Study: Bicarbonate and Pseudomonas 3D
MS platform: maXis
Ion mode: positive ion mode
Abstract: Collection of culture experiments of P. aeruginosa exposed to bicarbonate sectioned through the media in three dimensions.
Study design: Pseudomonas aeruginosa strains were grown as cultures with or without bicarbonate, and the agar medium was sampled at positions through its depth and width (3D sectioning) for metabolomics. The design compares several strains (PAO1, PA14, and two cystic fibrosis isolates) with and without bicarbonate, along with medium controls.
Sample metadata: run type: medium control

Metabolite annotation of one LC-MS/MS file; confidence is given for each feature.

Scan(title="F1", parent_mz=544.3407, charge_state="1+", rt_sec=392, ms2={47.9349: 110, 86.0952: (92, "C5H12N+"), 125.0031: 169, 184.0736: (999, "C5H15NO4P+"), 185.0767: 229, 282.2751: 150, 310.0448: 101, 317.1553: 92, 337.2792: 114, 337.3290: 102})
Interpretation: Lipid: LPC 20:4 (C28H50NO7P, [M+H]+).

Scan(title="F2", parent_mz=760.5836, charge_state="1+", rt_sec=456, ms2={184.0726: (999, "C5H15NO4P+"), 185.0814: (128, "C9H13O4+"), 194.9467: 101, 212.1340: 100, 377.2145: 94, 392.3266: (93, "C21H47NO3P+"), 447.2454: 101, 457.1915: 91, 519.2130: 90, 760.5794: (272, "C42H83NO8P+ precursor")})
Interpretation: The ion is C42H83NO8P+. Class: Glycerophospholipids.

Scan(title="F3", parent_mz=552.4022, charge_state="1+", rt_sec=564, ms2={81.0691: (139, "C6H9+"), 125.0003: 148, 228.9423: 139, 243.2252: 150, 267.2651: 135, 380.3879: (227, "C25H50NO+"), 411.3817: (959, "C26H51O3+"), 412.3860: 287, 413.4010: (139, "C26H53O3+"), 550.6279: 999})
Interpretation: Lipid: LPE 23:0 (C28H58NO7P, [M+H]+). Branching and the place of the chain on the backbone are not determined.

Scan(title="F4", parent_mz=566.5479, charge_state="1+", rt_sec=730, ms2={135.1253: 131, 157.1061: 139, 252.2621: 316, 253.2739: 163, 264.2670: (999, "C18H34N+"), 265.2755: 235, 279.2002: 137, 282.2802: (248, "C18H36NO+"), 346.9826: 126, 350.3118: 122})
Interpretation: Level 3: Cer 18:1;O2/18:0 | C36H71NO3 | [M+H]+. Double-bond positions are not determined.

Scan(title="F5", parent_mz=768.5548, charge_state="1+", rt_sec=787, ms2={91.0536: (151, "C7H7+"), 104.9458: 168, 109.1016: (249, "C8H13+"), 164.0072: 271, 341.3061: (302, "C21H41O3+"), 624.5068: 177, 627.5331: (999, "C41H71O4+"), 628.5381: (691, "C37H75NO4P+"), 629.5371: 313, 725.5079: (160, "C41H74O8P+ (C2H5N lost)")})
Interpretation: The ion is C43H79NO8P+. Class: Glycerophospholipids.
